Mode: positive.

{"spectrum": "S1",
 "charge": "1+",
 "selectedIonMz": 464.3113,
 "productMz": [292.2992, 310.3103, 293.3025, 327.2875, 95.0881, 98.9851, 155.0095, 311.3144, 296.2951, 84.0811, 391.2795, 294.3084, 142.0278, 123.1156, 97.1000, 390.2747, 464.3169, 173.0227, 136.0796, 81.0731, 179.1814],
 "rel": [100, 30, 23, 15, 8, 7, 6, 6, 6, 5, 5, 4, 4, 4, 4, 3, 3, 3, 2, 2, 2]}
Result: The ion is C23H47NO6P+. Estimated probability 1.00. Observed at 410 s.
Peak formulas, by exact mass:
- 84.0811 C5H10N+
- 98.9851 H4O4P+
- 155.0095 C3H8O5P+
- 292.2992 C20H38N+ (C3H9O6P lost)
- 296.2951 C19H38NO+ (C4H9O5P lost)
- 310.3103 C20H40NO+ (C3H7O5P lost)
- 327.2875 C20H39O3+ (C3H8NO3P lost)
- 464.3169 C23H47NO6P+ precursor

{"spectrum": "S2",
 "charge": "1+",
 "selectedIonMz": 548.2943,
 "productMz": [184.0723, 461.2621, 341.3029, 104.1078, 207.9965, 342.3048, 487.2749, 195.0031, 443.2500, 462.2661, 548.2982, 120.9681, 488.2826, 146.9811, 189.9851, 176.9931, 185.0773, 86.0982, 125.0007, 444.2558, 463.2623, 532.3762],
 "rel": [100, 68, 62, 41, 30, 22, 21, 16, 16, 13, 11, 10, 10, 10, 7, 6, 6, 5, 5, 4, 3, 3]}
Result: The ion is C24H48NNaO9P+. Likely class: Glycerophospholipids. Estimated probability 0.93. Observed at 448 s.
Peak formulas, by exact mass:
- 104.1078 C5H14NO+
- 120.9681 C2H2O4P+
- 146.9811 C2H5NaO4P+
- 176.9931 C3H7NaO5P+
- 195.0031 C3H9NaO6P+
- 341.3029 C21H41O3+
- 461.2621 C21H43NaO7P+ (C3H5NO2 lost)
- 548.2982 C24H48NNaO9P+ precursor

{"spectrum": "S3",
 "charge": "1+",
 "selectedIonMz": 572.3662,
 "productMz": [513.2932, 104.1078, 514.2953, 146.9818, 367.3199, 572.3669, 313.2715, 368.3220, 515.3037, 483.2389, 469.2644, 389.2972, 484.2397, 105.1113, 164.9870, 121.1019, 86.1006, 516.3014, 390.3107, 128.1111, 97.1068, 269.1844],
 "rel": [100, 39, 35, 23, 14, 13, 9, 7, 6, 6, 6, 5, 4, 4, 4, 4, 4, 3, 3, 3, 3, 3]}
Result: C28H56NNaO7P+; most likely C28H56NO7P as [M+Na]+. No structure assigned. Estimated probability 0.97. Observed at 442 s.
Peak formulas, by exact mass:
- 104.1078 C5H14NO+
- 146.9818 C2H5NaO4P+
- 513.2932 C25H47NaO7P+ (C3H9N lost)
- 572.3669 C28H56NNaO7P+ precursor

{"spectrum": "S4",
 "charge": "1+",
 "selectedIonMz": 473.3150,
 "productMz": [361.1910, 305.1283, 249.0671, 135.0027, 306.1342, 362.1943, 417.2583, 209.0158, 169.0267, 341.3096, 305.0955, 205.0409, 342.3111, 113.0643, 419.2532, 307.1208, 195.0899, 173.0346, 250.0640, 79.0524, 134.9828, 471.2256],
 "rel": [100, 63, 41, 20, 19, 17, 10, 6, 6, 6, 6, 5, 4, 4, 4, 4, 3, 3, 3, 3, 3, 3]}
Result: C29H46O3P+; most likely C29H45O3P as [M+H]+. No structure assigned. Likely class: Benzene and substituted derivatives. Estimated probability 0.90. Observed at 574 s.
Candidates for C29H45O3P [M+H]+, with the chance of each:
- 0.25 CC(C)(C)c1ccc(OP(C)(=O)Oc2ccc(C(C)(C)C)cc2C(C)(C)C)c(C(C)(C)C)c1
- 0.14 bis(2,4-ditert-butylphenyl) methyl phosphite, COP(Oc1ccc(C(C)(C)C)cc1C(C)(C)C)Oc1ccc(C(C)(C)C)cc1C(C)(C)C
- 0.11 Cc1cc(C(C)(C)C)c(OP(O)Oc2ccc(C(C)(C)C)cc2C(C)(C)C)c(C(C)(C)C)c1
- 0.50 not listed
Peak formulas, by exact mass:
- 249.0671 C13H14O3P+
- 305.1283 C17H22O3P+ (C12H24 lost)
- 361.1910 C21H30O3P+ (C8H16 lost)

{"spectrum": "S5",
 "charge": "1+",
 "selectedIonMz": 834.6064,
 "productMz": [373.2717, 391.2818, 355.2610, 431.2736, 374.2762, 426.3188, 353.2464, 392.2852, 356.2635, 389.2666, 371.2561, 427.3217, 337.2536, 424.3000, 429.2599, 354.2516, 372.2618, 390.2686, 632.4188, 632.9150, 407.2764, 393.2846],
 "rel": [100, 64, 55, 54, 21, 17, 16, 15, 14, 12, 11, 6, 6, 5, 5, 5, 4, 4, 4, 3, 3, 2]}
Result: C48H84NO10+; most likely C48H80O10 as [M+NH4]+. No structure assigned. Likely class: Steroids and steroid derivatives. Estimated probability 0.73. Observed at 310 s.
Peak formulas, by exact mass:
- 337.2536 C24H33O+
- 353.2464 C24H33O2+
- 355.2610 C24H35O2+
- 371.2561 C24H35O3+
- 373.2717 C24H37O3+
- 389.2666 C24H37O4+
- 391.2818 C24H39O4+
- 424.3000 C31H38N+
- 426.3188 C24H44NO5+
- 429.2599 C33H33+
- 431.2736 C33H35+

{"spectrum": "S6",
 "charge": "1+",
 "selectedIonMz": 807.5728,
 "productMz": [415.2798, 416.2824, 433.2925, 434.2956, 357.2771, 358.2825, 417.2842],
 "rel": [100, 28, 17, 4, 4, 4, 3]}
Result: The ion is C48H80NaO8+. Likely class: Steroids and steroid derivatives. Estimated probability 1.00. Observed at 371 s.
Peak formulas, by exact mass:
- 415.2798 C24H40NaO4+

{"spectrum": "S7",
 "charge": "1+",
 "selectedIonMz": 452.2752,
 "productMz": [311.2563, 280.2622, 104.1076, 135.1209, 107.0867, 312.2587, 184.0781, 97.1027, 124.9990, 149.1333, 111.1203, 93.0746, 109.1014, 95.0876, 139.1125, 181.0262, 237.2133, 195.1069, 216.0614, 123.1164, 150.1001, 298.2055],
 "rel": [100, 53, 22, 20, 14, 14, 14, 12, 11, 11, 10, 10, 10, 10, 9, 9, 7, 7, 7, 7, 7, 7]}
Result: The ion is C21H43NO7P+. Likely class: Glycerophospholipids. Estimated probability 0.99. Observed at 369 s.
Peak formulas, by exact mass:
- 104.1076 C5H14NO+
- 109.1014 C8H13+
- 123.1164 C9H15+
- 124.9990 C2H6O4P+
- 139.1125 C9H15O+
- 149.1333 C11H17+
- 181.0262 C5H10O5P+
- 280.2622 C18H34NO+ (C3H9O6P lost)
- 311.2563 C19H35O3+ (C2H8NO4P lost)

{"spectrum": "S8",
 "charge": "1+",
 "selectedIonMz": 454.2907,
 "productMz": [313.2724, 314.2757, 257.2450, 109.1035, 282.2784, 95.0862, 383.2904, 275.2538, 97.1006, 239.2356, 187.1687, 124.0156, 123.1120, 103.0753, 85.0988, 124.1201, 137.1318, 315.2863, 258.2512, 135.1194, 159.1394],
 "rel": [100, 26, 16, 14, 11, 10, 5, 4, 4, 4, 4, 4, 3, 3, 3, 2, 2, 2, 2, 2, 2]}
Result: [M+H]+ of LPE 16:0, C21H44NO7P (rule-based lipid annotation). Observed at 385 s.
Peak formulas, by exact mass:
- 95.0862 C7H11+
- 97.1006 C7H13+
- 282.2784 C18H36NO+ (C3H9O6P lost)
- 313.2724 C19H37O3+ (C2H8NO4P lost)
- 383.2904 C19H44O5P+ (C2HNO2 lost)

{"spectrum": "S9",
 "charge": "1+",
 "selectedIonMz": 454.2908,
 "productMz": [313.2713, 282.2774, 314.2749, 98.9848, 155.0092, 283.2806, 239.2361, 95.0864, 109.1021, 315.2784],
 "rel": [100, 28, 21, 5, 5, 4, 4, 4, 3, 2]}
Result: Level 3: LPE 16:0 | C21H44NO7P | [M+H]+. Observed at 393 s.
Peak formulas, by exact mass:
- 98.9848 H4O4P+
- 282.2774 C18H36NO+ (C3H9O6P lost)

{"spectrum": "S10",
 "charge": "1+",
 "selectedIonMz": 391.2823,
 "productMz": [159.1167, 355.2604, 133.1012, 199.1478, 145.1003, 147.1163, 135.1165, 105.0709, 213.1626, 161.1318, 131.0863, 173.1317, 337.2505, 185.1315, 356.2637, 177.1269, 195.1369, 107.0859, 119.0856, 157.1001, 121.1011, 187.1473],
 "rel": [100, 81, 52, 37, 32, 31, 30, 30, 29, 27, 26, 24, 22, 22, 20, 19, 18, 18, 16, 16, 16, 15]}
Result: The ion is C24H39O4+. Likely class: Steroids and steroid derivatives. Estimated probability 1.00. Observed at 309 s.
Peak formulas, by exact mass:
- 105.0709 C8H9+
- 107.0859 C8H11+
- 119.0856 C9H11+
- 121.1011 C9H13+
- 131.0863 C10H11+
- 133.1012 C10H13+
- 135.1165 C10H15+
- 145.1003 C11H13+
- 147.1163 C11H15+
- 159.1167 C12H15+
- 161.1318 C12H17+
- 173.1317 C13H17+
- 177.1269 C12H17O+
- 185.1315 C14H17+
- 187.1473 C14H19+
- 195.1369 C12H19O2+ (C12H20O2 lost)
- 199.1478 C15H19+ (C9H20O4 lost)
- 213.1626 C16H21+ (C8H18O4 lost)
- 337.2505 C24H33O+ (3 H2O lost)

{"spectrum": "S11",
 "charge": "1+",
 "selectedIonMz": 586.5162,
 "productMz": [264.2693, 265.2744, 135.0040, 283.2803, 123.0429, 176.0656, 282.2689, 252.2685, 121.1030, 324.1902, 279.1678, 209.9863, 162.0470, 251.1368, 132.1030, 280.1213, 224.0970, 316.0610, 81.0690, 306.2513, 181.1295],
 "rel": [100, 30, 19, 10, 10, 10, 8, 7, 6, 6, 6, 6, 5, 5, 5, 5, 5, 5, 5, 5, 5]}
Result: Lipid Cer 38:5;O2 (C38H67NO3, [M+H]+); chains and positions are not fixed. Estimated probability 0.96. Observed at 655 s.
Peak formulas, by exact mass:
- 81.0690 C6H9+
- 252.2685 C17H34N+
- 264.2693 C18H34N+

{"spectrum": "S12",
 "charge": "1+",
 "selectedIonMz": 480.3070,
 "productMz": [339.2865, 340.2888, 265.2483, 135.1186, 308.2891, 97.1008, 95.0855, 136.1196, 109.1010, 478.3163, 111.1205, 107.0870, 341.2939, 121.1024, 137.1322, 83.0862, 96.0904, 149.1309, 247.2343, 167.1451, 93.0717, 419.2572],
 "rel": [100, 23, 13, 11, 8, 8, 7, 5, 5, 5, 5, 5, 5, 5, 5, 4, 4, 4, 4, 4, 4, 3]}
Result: [M+H]+ of LPE 18:1, C23H46NO7P (rule-based lipid annotation). Observed at 398 s.
Peak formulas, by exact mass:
- 83.0862 C6H11+
- 95.0855 C7H11+
- 97.1008 C7H13+
- 109.1010 C8H13+
- 137.1322 C10H17+

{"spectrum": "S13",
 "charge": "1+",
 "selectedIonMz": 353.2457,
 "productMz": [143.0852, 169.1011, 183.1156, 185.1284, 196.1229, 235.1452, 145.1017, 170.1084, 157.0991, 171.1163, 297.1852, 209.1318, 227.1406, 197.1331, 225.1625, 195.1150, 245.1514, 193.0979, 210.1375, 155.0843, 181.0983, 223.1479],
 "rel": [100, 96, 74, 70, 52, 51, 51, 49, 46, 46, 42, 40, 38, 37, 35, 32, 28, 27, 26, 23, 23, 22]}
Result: The ion is C24H33O2+. Likely class: Steroids and steroid derivatives. Estimated probability 1.00. Observed at 306 s.
Peak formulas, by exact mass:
- 143.0852 C11H11+
- 145.1017 C11H13+
- 169.1011 C13H13+ (C11H20O2 lost)
- 170.1084 C13H14+•
- 171.1163 C13H15+ (C11H18O2 lost)
- 183.1156 C14H15+ (C10H18O2 lost)
- 197.1331 C15H17+ (C9H16O2 lost)
- 209.1318 C16H17+ (C8H16O2 lost)
- 223.1479 C17H19+ (C7H14O2 lost)
- 225.1625 C17H21+ (C7H12O2 lost)
- 297.1852 C20H25O2+ (C4H8 lost)

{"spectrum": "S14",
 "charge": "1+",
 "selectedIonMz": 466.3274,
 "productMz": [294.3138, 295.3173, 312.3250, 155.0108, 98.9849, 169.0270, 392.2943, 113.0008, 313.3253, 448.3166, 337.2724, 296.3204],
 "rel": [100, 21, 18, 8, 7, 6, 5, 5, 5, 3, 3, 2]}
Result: The ion is C23H49NO6P+. Likely class: Glycerophospholipids. Estimated probability 1.00. Observed at 440 s.
Peak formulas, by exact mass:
- 98.9849 H4O4P+
- 113.0008 CH6O4P+
- 155.0108 C3H8O5P+
- 169.0270 C4H10O5P+
- 294.3138 C20H40N+ (C3H9O6P lost)
- 312.3250 C20H42NO+ (C3H7O5P lost)
- 392.2943 C20H43NO4P+ (C3H6O2 lost)

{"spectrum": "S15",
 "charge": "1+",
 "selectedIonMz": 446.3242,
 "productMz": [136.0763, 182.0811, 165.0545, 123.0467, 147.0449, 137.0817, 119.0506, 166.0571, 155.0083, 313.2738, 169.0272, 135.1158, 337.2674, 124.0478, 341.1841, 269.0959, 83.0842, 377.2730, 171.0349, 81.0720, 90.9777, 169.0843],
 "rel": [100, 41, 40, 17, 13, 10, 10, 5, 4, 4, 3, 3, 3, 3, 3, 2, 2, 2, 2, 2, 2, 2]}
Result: The ion is C27H44NO4+. Likely class: Carboxylic acids and derivatives. Estimated probability 1.00. Observed at 479 s.
Peak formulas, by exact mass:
- 136.0763 C8H10NO+
- 147.0449 C9H7O2+
- 165.0545 C9H9O3+
- 182.0811 C9H12NO3+

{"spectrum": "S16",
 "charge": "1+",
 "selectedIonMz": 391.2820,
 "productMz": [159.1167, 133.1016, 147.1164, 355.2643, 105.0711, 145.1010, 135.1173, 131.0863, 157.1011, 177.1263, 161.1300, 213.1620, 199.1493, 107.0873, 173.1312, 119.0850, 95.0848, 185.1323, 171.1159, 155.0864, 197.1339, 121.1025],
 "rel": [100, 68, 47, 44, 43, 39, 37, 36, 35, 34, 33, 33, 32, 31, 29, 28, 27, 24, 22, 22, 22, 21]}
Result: The ion is C24H39O4+. Likely class: Steroids and steroid derivatives. Estimated probability 1.00. Observed at 316 s.
Peak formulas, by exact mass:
- 95.0848 C7H11+
- 119.0850 C9H11+
- 131.0863 C10H11+
- 133.1016 C10H13+
- 135.1173 C10H15+
- 145.1010 C11H13+
- 147.1164 C11H15+
- 155.0864 C12H11+
- 157.1011 C12H13+
- 159.1167 C12H15+
- 171.1159 C13H15+
- 177.1263 C12H17O+
- 185.1323 C14H17+
- 199.1493 C15H19+ (C9H20O4 lost)
- 355.2643 C24H35O2+ (2 H2O lost)

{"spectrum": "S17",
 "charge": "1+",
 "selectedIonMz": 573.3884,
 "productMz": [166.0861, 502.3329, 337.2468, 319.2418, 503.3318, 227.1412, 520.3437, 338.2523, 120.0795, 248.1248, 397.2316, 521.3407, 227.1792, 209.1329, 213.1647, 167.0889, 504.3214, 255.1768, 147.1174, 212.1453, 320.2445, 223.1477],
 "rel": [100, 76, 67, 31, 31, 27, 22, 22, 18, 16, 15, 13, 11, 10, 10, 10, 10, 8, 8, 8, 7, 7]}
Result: Level 3: C33H49NO6 | [M+NH4]+ | Phe-CA or isomer | CC(CCC(=O)NC(Cc1ccccc1)C(=O)O)C1CCC2C3C(O)CC4CC(O)CCC4(C)C3CC(O)C12C. Observed at 344 s.
Peak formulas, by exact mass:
- 147.1174 C11H15+
- 166.0861 C9H12NO2+
- 209.1329 C16H17+
- 213.1647 C16H21+
- 223.1477 C17H19+
- 227.1792 C17H23+
- 319.2418 C24H31+
- 337.2468 C19H33N2O3+
- 502.3329 C33H44NO3+ (H9NO3 lost)
- 520.3437 C33H46NO4+ (2 H2O + NH3 lost)

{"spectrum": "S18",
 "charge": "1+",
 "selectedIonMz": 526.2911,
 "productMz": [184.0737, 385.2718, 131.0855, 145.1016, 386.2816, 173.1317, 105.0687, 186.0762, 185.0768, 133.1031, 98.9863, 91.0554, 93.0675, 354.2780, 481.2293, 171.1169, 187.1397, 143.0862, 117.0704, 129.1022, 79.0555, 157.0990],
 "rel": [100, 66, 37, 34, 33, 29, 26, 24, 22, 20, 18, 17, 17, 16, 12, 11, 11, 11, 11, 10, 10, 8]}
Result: The ion is C27H45NO7P+. Likely class: Glycerophospholipids. Estimated probability 0.99. Observed at 380 s.
Peak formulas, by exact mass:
- 117.0704 C9H9+
- 131.0855 C10H11+
- 143.0862 C11H11+
- 145.1016 C11H13+
- 171.1169 C13H15+
- 173.1317 C13H17+
- 184.0737 C5H15NO4P+
- 386.2816 C21H41NO3P+ (C6H4O4 lost)

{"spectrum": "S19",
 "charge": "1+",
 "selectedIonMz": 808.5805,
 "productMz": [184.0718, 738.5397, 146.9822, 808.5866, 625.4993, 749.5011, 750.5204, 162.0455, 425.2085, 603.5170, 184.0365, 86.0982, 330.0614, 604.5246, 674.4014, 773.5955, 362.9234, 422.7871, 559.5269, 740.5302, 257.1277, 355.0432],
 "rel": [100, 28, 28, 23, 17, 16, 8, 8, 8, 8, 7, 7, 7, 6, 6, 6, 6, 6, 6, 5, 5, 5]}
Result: Lipid PC 38:5 (C46H82NO8P, [M+H]+); chains and positions are not fixed. Estimated probability 0.95. Observed at 617 s.
Peak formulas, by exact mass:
- 184.0365 C4H11NO5P+
- 184.0718 C9H12O4+•
- 738.5397 C42H77NO7P+ (C4H6O lost)
- 808.5866 C46H83NO8P+ precursor

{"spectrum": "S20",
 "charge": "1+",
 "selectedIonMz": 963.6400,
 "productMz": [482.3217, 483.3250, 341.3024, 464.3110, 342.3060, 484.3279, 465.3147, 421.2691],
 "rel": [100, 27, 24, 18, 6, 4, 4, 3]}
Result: The ion is C46H97N2O14P2+. Estimated probability 0.95. Observed at 429 s.
Peak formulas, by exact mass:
- 464.3110 C23H47NO6P+
- 482.3217 C23H49NO7P+

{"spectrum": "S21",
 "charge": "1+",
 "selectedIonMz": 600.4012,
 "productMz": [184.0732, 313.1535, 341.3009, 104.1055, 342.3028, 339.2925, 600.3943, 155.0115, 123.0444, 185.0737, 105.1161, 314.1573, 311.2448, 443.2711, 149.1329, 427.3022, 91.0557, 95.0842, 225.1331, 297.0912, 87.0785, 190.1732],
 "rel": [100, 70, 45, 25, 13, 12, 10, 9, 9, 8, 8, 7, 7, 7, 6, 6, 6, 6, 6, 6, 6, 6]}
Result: [M+H]+ of LPC 24:4, C32H58NO7P (rule-based lipid annotation). Observed at 444 s.
Peak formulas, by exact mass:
- 123.0444 C7H7O2+
- 149.1329 C11H17+
- 184.0732 C5H15NO4P+
- 339.2925 C24H37N+•

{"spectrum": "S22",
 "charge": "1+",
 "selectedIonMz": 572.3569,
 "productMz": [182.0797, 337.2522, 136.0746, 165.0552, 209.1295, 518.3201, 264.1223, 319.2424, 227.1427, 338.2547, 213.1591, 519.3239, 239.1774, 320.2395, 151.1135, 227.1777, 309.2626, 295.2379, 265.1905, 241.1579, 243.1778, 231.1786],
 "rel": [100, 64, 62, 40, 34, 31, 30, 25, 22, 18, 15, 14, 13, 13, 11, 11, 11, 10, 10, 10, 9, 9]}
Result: Formula C33H49NO7, ion [M+H]+. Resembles Tyr-CA (CC(CCC(=O)NC(Cc1ccc(O)cc1)C(=O)O)C1CCC2C3C(O)CC4CC(O)CCC4(C)C3CC(O)C12C) but not peak for peak; possibly an isomer. Observed at 314 s.
Peak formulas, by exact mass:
- 136.0746 C8H10NO+
- 165.0552 C9H9O3+
- 227.1427 C16H19O+
- 241.1579 C17H21O+
- 264.1223 C14H18NO4+
- 319.2424 C24H31+
- 337.2522 C24H33O+

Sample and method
Source: Mus musculus
Mass spectrometer: maXis 4G
Study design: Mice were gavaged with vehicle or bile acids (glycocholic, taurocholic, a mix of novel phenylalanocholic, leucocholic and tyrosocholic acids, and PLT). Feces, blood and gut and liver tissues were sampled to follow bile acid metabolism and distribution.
Sample: extract: methanol-water (7:3); material: jejunum; treatment: glycocholic acid gavage
Title: Bile acids gavage experiment
Keywords: bile acids, mice
Accession: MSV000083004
